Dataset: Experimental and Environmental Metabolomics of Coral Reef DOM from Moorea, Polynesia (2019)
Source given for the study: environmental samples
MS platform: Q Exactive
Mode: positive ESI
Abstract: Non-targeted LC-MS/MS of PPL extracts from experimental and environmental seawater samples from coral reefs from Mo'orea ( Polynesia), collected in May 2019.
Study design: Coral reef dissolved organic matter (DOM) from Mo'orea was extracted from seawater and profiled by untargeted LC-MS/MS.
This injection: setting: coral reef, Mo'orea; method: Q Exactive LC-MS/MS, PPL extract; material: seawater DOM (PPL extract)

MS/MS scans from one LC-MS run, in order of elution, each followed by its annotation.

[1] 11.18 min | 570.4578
Strong (over 10%): m/z 85.1014 [C6H13+] 89.0599 [C4H9O2+] 133.0862 [C6H13O3+] 177.1124 [C8H17O4+] 371.2283 [C16H35O9+ (C13H29N lost)]
Weak (up to 10%): m/z 83.0858 [C6H11+] 87.0443 [C4H7O2+] 95.0857 97.1013 [C7H13+] 99.1170 [C7H15+] 103.0758 [C5H11O2+] 111.1170 [C8H15+] 117.0912 [C6H13O2+] 131.0703 [C6H11O3+] 151.1124 221.1384 [C10H21O5+] 239.1492 [C10H23O6+] 271.2646 283.1766 327.2017 [C14H31O8+] 553.4322 [C29H61O9+ (NH3 lost)] 570.4586 [C29H64NO9+ precursor]
Result: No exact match. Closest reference: Polidocanol, CCCCCCCCCCCCOCCOCCOCCOCCOCCOCCOCCOCCOCCO ([M+NH4]+ 600.4681), shifted by -30.0106 (-CH2O). So [M+NH4]+ of C29H60O9. Treat the relationship as a lead only.

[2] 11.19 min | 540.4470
Strong (over 10%): m/z 83.0859 [C6H11+] 85.1014 [C6H13+] 87.0443 [C4H7O2+] 89.0599 99.1170 [C7H15+] 117.0912 [C6H13O2+] 131.1070 [C7H15O2+] 133.0863 141.1640 [C10H21+] 175.1332 [C9H19O3+] 185.1903 [C12H25O+] 229.2168 [C14H29O2+] 273.2430 [C16H33O3+]
Weak (up to 10%): m/z 81.0703 [C6H9+] 87.0806 [C5H11O+] 93.0701 [C7H9+] 103.0756 [C5H11O2+] 119.0857 [C9H11+] 133.1011 [C10H13+] 151.1120 [C10H15O+] 191.1277 [C9H19O4+] 287.2582 [C17H35O3+]
Result: Ion C28H62NO8+, likely [M+NH4]+ of C28H58O8; structure open. Class: Organooxygen compounds.

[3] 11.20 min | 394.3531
Strong (over 10%): m/z 85.1014 [C6H13+] 89.0599 97.1014 [C7H13+] 99.1170 [C7H15+] 103.0755 [C5H11O2+] 133.0861 151.0967 [C6H15O4+] 195.1230 [C8H19O5+ (C13H29N lost)] 377.3269 [C21H45O5+ (NH3 lost)]
Weak (up to 10%): m/z 83.0858 [C6H11+] 87.0443 [C4H7O2+] 87.0806 [C5H11O+] 111.1170 [C8H15+] 113.1326 [C8H17+] 117.0911 131.1069 [C7H15O2+] 147.1018 169.1953 [C12H25+] 209.1386 227.2373 257.2478 271.2638
Result: Ion C21H48NO5+, likely [M+NH4]+ of C21H44O5; structure open. Class: Organooxygen compounds.
Ranked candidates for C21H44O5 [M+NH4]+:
- 0.27 2-[2-[2-(2-tridecoxyethoxy)ethoxy]ethoxy]ethanol, CCCCCCCCCCCCCOCCOCCOCCOCCO
- 0.04 CCCCCCCCCCCCOCCCOCCOCCOCCO (in silico)
- 0.69 other

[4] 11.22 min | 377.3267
Strong (over 10%): m/z 85.1014 [C6H13+] 89.0599 103.0755 [C5H11O2+] 133.0862 151.0965 [C6H15O4+]
Weak (up to 10%): m/z 81.0700 [C6H9+] 83.0859 [C6H11+] 87.0443 [C4H7O2+] 87.0806 [C5H11O+] 95.0856 [C7H11+] 97.1015 [C7H13+] 99.1171 [C7H15+] 107.0705 [C4H11O3+] 111.1170 [C8H15+] 113.1325 [C8H17+] 117.0913 121.1014 137.1327 195.1229 [C8H19O5+ (C13H26 lost)] 243.2327 257.2480 377.3245 [C21H45O5+ precursor]
Result: Ion formula C21H45O5+; adduct and structure open. Class: Organooxygen compounds.

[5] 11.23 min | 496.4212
Strong (over 10%): m/z 85.1014 [C6H13+] 89.0599 131.1069 [C7H15O2+] 229.2167 [C14H29O2+] 287.2585
Weak (up to 10%): m/z 81.0701 83.0858 [C6H11+] 87.0443 [C4H7O2+] 93.0701 95.0858 97.1012 99.1170 103.0756 117.0912 [C6H13O2+] 119.0857 133.0863 133.1014 141.1636 147.1018 [C7H15O3+] 219.1746 451.1078 479.3951
Result: Ion C26H58NO7+, likely [M+NH4]+ of C26H54O7; structure open. Class: Organooxygen compounds.

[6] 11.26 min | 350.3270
Strong (over 10%): m/z 85.1014 [C6H13+] 89.0599 151.0968 [C6H15O4+ (C13H29N lost)] 257.2480 [C16H33O2+ (C3H11NO2 lost)] 333.3005 [C19H41O4+ (NH3 lost)]
Weak (up to 10%): m/z 83.0859 [C6H11+] 87.0443 [C4H7O2+] 87.0805 [C5H11O+] 97.1014 [C7H13+] 99.1171 [C7H15+] 103.0755 [C5H11O2+] 107.0706 [C4H11O3+] 111.1169 [C8H15+] 117.0911 [C6H13O2+] 131.1068 [C7H15O2+] 133.0862 147.1020 [C7H15O3+] 165.1127 [C7H17O4+ (C12H27N lost)] 169.1952 [C12H25+ (C7H19NO4 lost)] 227.2378 271.2631 [C17H35O2+ (C2H9NO2 lost)] 315.2920
Result: Ion C19H44NO4+, likely [M+NH4]+ of C19H40O4; structure open. Class: Organooxygen compounds.
Ranked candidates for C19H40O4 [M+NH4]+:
- 0.46 2-[2-(2-tridecoxyethoxy)ethoxy]ethanol, CCCCCCCCCCCCCOCCOCCOCCO
- 0.05 2-[2-[2-(11-methyldodecoxy)ethoxy]ethoxy]ethanol, CC(C)CCCCCCCCCCOCCOCCOCCO
- 0.03 CCCCCCCCCCCCOCCCOCCOCCO (in silico)
- 0.46 other

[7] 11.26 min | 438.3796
Strong (over 10%): m/z 85.1014 [C6H13+] 89.0599 133.0862 239.1489 [C10H23O6+ (C13H29N lost)] 421.3532 [C23H49O6+ (NH3 lost)]
Weak (up to 10%): m/z 81.0700 83.0858 87.0442 [C4H7O2+] 97.1014 [C7H13+] 99.1169 103.0756 [C5H11O2+] 107.0703 111.1171 117.0911 131.1069 [C7H15O2+] 147.1018 151.0968 177.1124 179.0859 195.1228 [C8H19O5+] 229.2165 257.2473
Result: Ion C23H52NO6+, likely [M+NH4]+ of C23H48O6; structure open. Class: Organooxygen compounds.
Ranked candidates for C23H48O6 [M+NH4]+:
- 0.30 2-[2-[2-[2-(2-tridecoxyethoxy)ethoxy]ethoxy]ethoxy]ethanol, CCCCCCCCCCCCCOCCOCCOCCOCCOCCO
- 0.70 other

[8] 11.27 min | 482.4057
Strong (over 10%): m/z 85.1014 [C6H13+] 89.0599 133.0861 177.1123 283.1748 [C12H27O7+ (C13H29N lost)]
Weak (up to 10%): m/z 81.0703 [C6H9+] 87.0444 [C4H7O2+] 93.0701 [C7H9+] 95.0856 [C7H11+] 97.1013 [C7H13+] 103.0756 107.0856 [C8H11+] 109.1015 [C8H13+] 111.1168 [C8H15+] 117.0911 119.0857 [C9H11+] 149.0966 [C10H13O+] 151.1123 [C10H15O+] 167.1070 195.1233 [C8H19O5+] 257.2480 [C16H33O2+] 465.3815
Result: Ion C25H56NO7+, likely [M+NH4]+ of C25H52O7; structure open. Class: Organooxygen compounds.
Ranked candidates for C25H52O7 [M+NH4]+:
- 0.30 CCCCCCCCCCCCCOCCOCCOCCOCCOCCOCCO
- 0.09 CC(C)CCCCCCCCCCOCCOCCOCCOCCOCCOCCO
- 0.61 other

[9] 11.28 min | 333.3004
Strong (over 10%): m/z 83.0858 [C6H11+] 85.1014 [C6H13+] 89.0599 175.0576
Weak (up to 10%): m/z 81.0701 [C6H9+] 87.0441 [C4H7O2+] 95.0856 [C7H11+] 97.1012 [C7H13+] 105.0701 [C8H9+] 107.0856 [C8H11+] 109.1012 [C8H13+] 117.0912 [C6H13O2+] 121.1011 [C9H13+] 131.0857 133.1015 [C10H13+] 145.1014 151.0964 [C6H15O4+ (C13H26 lost)] 159.1175 161.0421 189.0732 203.0890 283.2415
Result: Ion C19H41O4+, likely [M+H]+ of C19H40O4; structure open. Class: Organooxygen compounds.
Ranked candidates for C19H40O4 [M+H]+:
- 0.22 2-[2-(2-tridecoxyethoxy)ethoxy]ethanol, CCCCCCCCCCCCCOCCOCCOCCO
- 0.78 other

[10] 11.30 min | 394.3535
Strong (over 10%): m/z 85.1014 [C6H13+] 89.0599 103.0756 [C5H11O2+] 133.0861 195.1230 [C8H19O5+ (C13H29N lost)] 349.2570 377.3268 [C21H45O5+ (NH3 lost)]
Weak (up to 10%): m/z 83.0860 [C6H11+] 87.0442 [C4H7O2+] 87.0805 [C5H11O+] 97.1016 [C7H13+] 99.1171 [C7H15+] 107.0707 [C4H11O3+] 111.1169 [C8H15+] 131.1067 [C7H15O2+] 151.0964 [C6H15O4+] 209.1391 [C9H21O5+ (C12H27N lost)] 213.2221 [C14H29O+ (C7H19NO4 lost)] 243.2327 257.2478 271.2642 301.2747 [C18H37O3+ (C3H11NO2 lost)]
Result: Ion C21H48NO5+, likely [M+NH4]+ of C21H44O5; structure open. Class: Organooxygen compounds.
Ranked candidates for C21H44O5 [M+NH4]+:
- 0.27 2-[2-[2-(2-tridecoxyethoxy)ethoxy]ethoxy]ethanol, CCCCCCCCCCCCCOCCOCCOCCOCCO
- 0.04 CCCCCCCCCCCCOCCCOCCOCCOCCO (in silico)
- 0.69 other

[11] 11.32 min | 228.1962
Strong (over 10%): m/z 81.0702 [C6H9+ (C7H17NO2 lost)] 83.0858 [C6H11+ (C7H15NO2 lost)] 93.0702 [C7H9+ (C6H17NO2 lost)] 95.0857 [C7H11+ (C6H15NO2 lost)] 97.1014 [C7H13+ (C6H13NO2 lost)] 109.1014 [C8H13+ (C5H13NO2 lost)] 111.0805 [C7H11O+ (C6H15NO lost)] 119.0859 [C9H11+ (C4H15NO2 lost)] 123.1170 [C9H15+ (C4H11NO2 lost)] 133.1013 [C10H13+ (C3H13NO2 lost)] 147.1171 [C11H15+ (C2H11NO2 lost)] 151.1484 [C11H19+ (C2H7NO2 lost)] 175.1484 [C13H19+ (2 H2O + NH3 lost)] 193.1590 [C13H21O+ (H2O + NH3 lost)] 211.1696 [C13H23O2+ (NH3 lost)] 228.1980 [C13H26NO2+ precursor]
Weak (up to 10%): m/z 97.0650 [C6H9O+ (C7H17NO lost)] 105.0700 [C8H9+ (C5H17NO2 lost)] 107.0858 [C8H11+ (C5H15NO2 lost)] 135.1170 [C10H15+ (C3H11NO2 lost)] 137.0963 149.1327 [C11H17+ (C2H9NO2 lost)]
Result: Ion formula C13H26NO2+; adduct and structure open. Class: Fatty Acyls.

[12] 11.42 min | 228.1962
Strong (over 10%): m/z 81.0701 [C6H9+ (C7H17NO2 lost)] 83.0857 [C6H11+ (C7H15NO2 lost)] 93.0700 [C7H9+ (C6H17NO2 lost)] 95.0856 [C7H11+ (C6H15NO2 lost)] 97.1013 [C7H13+ (C6H13NO2 lost)] 109.1013 [C8H13+ (C5H13NO2 lost)] 111.0807 [C7H11O+ (C6H15NO lost)] 119.0857 [C9H11+ (C4H15NO2 lost)] 133.1013 [C10H13+ (C3H13NO2 lost)] 147.1170 [C11H15+ (C2H11NO2 lost)] 151.1484 [C11H19+ (C2H7NO2 lost)] 175.1484 [C13H19+ (2 H2O + NH3 lost)] 193.1589 [C13H21O+ (H2O + NH3 lost)] 228.1975 [C13H26NO2+ precursor]
Weak (up to 10%): m/z 97.0650 [C6H9O+ (C7H17NO lost)] 105.0698 [C8H9+ (C5H17NO2 lost)] 107.0857 [C8H11+ (C5H15NO2 lost)] 123.1169 [C9H15+ (C4H11NO2 lost)] 137.0963 149.1331 [C11H17+ (C2H9NO2 lost)] 211.1694 [C13H23O2+ (NH3 lost)] 211.1892
Result: Ion formula C13H26NO2+; adduct and structure open. Class: Fatty Acyls.

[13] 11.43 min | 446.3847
Strong (over 10%): m/z 93.0701 [C7H9+] 133.1014 [C10H13+] 151.1120 [C10H15O+]
Weak (up to 10%): m/z 81.0702 [C6H9+] 89.0599 91.0544 [C7H7+] 95.0493 105.0701 [C8H9+] 107.0705 107.0856 [C8H11+] 109.1015 125.0963 168.1384
Result: Tentative composition C25H52NO5+. This ion alone may not settle the call.

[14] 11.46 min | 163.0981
Strong (over 10%): m/z 81.0450 [C4H5N2+ (C4H6N2 lost)] 82.0528 97.0762 [C5H9N2+ (C3H2N2 lost)] 122.0715 [C6H8N3+ (C2H3N lost)] 123.0792 [C6H9N3+•] 136.0872 [C7H10N3+ (HCN lost)] 140.0820 163.0981 [C8H11N4+ precursor]
Weak (up to 10%): m/z 95.0605 [C5H7N2+ (C3H4N2 lost)] 98.0713 121.0762 [C7H9N2+ (CH2N2 lost)] 146.0714
Result: Ion formula C8H11N4+; adduct and structure open.

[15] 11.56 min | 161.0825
Strong (over 10%): m/z 79.0294 [C4H3N2+ (C4H6N2 lost)] 93.0449 [C5H5N2+ (C3H4N2 lost)] 120.0558 [C6H6N3+ (C2H3N lost)] 121.0636 [C6H7N3+•] 134.0715 [C7H8N3+ (HCN lost)] 138.0665 161.0826 [C8H9N4+ precursor]
Weak (up to 10%): m/z 95.0604 96.0445 105.0700 107.0606 [C6H7N2+ (C2H2N2 lost)] 111.0553 119.0607 [C7H7N2+ (CH2N2 lost)] 119.0859 133.1016
Result: Ion formula C8H9N4+; adduct and structure open.

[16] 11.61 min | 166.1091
Strong (over 10%): m/z 124.0872 [C6H10N3+ (CH2N2 lost)] 125.0824 [C5H9N4+ (C2H3N lost)] 149.0823 [C7H9N4+ (NH3 lost)] 166.1092 [C7H12N5+ precursor]
Weak (up to 10%): m/z 107.0605
Result: Ion formula C7H12N5+; adduct and structure open.

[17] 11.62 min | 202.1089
Strong (over 10%): m/z 120.0559 [C6H6N3+ (C4H6N2 lost)] 161.0825 [C8H9N4+ (C2H3N lost)] 179.0930 202.1089 [C10H12N5+ precursor]
Weak (up to 10%): m/z 79.0295 [C4H3N2+ (C6H9N3 lost)] 93.0449 [C5H5N2+ (C5H7N3 lost)] 95.0605 119.0609 121.0637 122.0717 129.1471 134.0715 [C7H8N3+ (C3H4N2 lost)] 136.0873 150.0667 162.0904 175.0983 [C9H11N4+ (HCN lost)]
Result: Ion formula C10H12N5+; adduct and structure open.

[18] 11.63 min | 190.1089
Strong (over 10%): m/z 80.0498 [C5H6N+ (C4H6N4 lost)] 108.0561 [C5H6N3+ (C4H6N2 lost)] 149.0822 [C7H9N4+ (C2H3N lost)] 173.0824 [C9H9N4+ (NH3 lost)] 190.1082 [C9H12N5+ precursor]
Weak (up to 10%): m/z 81.0451 85.0398 107.0606 [C6H7N2+ (C3H5N3 lost)] 108.0639 110.0713 119.0493 122.0716 [C6H8N3+ (C3H4N2 lost)] 124.0872 [C6H10N3+ (C3H2N2 lost)] 132.0558 [C7H6N3+ (C2H6N2 lost)] 148.0747 148.0872 [C8H10N3+ (CH2N2 lost)] 150.0902 163.0983 [C8H11N4+ (HCN lost)]
Result: Ion formula C9H12N5+; adduct and structure open.

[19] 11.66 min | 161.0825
Strong (over 10%): m/z 79.0294 [C4H3N2+ (C4H6N2 lost)] 93.0449 [C5H5N2+ (C3H4N2 lost)] 120.0559 [C6H6N3+ (C2H3N lost)] 121.0637 [C6H7N3+•] 134.0717 [C7H8N3+ (HCN lost)] 138.0665 161.0826 [C8H9N4+ precursor]
Weak (up to 10%): m/z 81.0450 92.0495 95.0605 96.0445 105.0700 107.0607 108.0559 111.0556 119.0607 135.0669
Result: Ion formula C8H9N4+; adduct and structure open.

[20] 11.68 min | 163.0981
Strong (over 10%): m/z 81.0450 [C4H5N2+ (C4H6N2 lost)] 82.0528 97.0762 [C5H9N2+ (C3H2N2 lost)] 122.0715 [C6H8N3+ (C2H3N lost)] 123.0793 [C6H9N3+•] 136.0871 [C7H10N3+ (HCN lost)] 140.0820 163.0981 [C8H11N4+ precursor]
Weak (up to 10%): m/z 95.0605 [C5H7N2+ (C3H4N2 lost)] 98.0715 120.0557 121.0761 146.0713
Result: Ion formula C8H11N4+; adduct and structure open.

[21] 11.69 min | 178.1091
Strong (over 10%): m/z 95.0606 [C5H7N2+ (C3H5N3 lost)] 96.0558 [C4H6N3+ (C4H6N2 lost)] 110.0715 [C5H8N3+ (C3H4N2 lost)] 120.0558 [C6H6N3+ (C2H6N2 lost)] 136.0869 [C7H10N3+ (CH2N2 lost)] 137.0824 [C6H9N4+ (C2H3N lost)] 161.0825 [C8H9N4+ (NH3 lost)] 178.1088 [C8H12N5+ precursor]
Weak (up to 10%): m/z 81.0449 81.0700 93.0447 109.0759 [C6H9N2+ (C2H3N3 lost)] 111.0791 121.0634 122.0714 [C6H8N3+ (C2H4N2 lost)] 124.0872 [C6H10N3+ (C2H2N2 lost)] 135.0665 [C6H7N4+ (C2H5N lost)] 136.0747 138.0898 149.0821 [C7H9N4+ (CH3N lost)] 151.0974 [C7H11N4+ (HCN lost)] 154.0968
Result: Ion formula C8H12N5+; adduct and structure open.

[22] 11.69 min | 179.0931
Strong (over 10%): m/z 95.0605 [C5H7N2+ (C3H4N2O lost)] 137.0824 [C6H9N4+ (C2H2O lost)] 179.0933 [C8H11N4O+ precursor]
Weak (up to 10%): m/z 81.0451 [C4H5N2+ (C4H6N2O lost)] 96.0555 [C4H6N3+ (C4H5NO lost)] 97.0398 [C4H5N2O+ (C4H6N2 lost)] 97.0763 [C5H9N2+ (C3H2N2O lost)] 109.0764 110.0716 [C5H8N3+ (C3H3NO lost)] 111.0918 120.0555 [C6H6N3+ (C2H5NO lost)] 121.0763 122.0717 [C6H8N3+ (C2H3NO lost)] 124.0872 136.0871 [C7H10N3+ (HNCO lost)] 138.0671 138.0867 138.1027 141.0655 161.0827 [C8H9N4+ (H2O lost)] 162.0861 162.1032
Result: Ion formula C8H11N4O+; adduct and structure open.

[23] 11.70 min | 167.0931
Strong (over 10%): m/z 125.0824 [C5H9N4+ (C2H2O lost)] 167.0932 [C7H11N4O+ precursor]
Weak (up to 10%): m/z 109.0762 124.0871 126.0863 139.1231 150.1029
Result: Ion C7H11N4O+, likely [M+H]+ of C7H10N4O; structure open. Class: Organonitrogen compounds.
Ranked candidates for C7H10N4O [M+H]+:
- 0.06 CC(=O)Nc1nc(C)nc(C)n1 (in silico)
- 0.05 CC(=O)Nc1nnc(C)c(C)n1 (in silico)
- 0.04 N-[6-(methylamino)pyrimidin-4-yl]acetamide, CNc1cc(NC(C)=O)ncn1
- 0.85 other

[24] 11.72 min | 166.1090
Strong (over 10%): m/z 124.0872 [C6H10N3+ (CH2N2 lost)] 125.0824 [C5H9N4+ (C2H3N lost)] 149.0822 [C7H9N4+ (NH3 lost)] 166.1093 [C7H12N5+ precursor]
Weak (up to 10%): m/z 107.0604
Result: Ion formula C7H12N5+; adduct and structure open.

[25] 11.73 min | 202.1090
Strong (over 10%): m/z 120.0559 [C6H6N3+ (C4H6N2 lost)] 161.0825 [C8H9N4+ (C2H3N lost)] 179.0930 202.1089 [C10H12N5+ precursor]
Weak (up to 10%): m/z 79.0294 [C4H3N2+ (C6H9N3 lost)] 93.0449 [C5H5N2+ (C5H7N3 lost)] 119.0607 121.0637 129.1469 134.0714 [C7H8N3+ (C3H4N2 lost)] 136.0869 162.0900 175.0979 [C9H11N4+ (HCN lost)]
Result: Ion formula C10H12N5+; adduct and structure open.
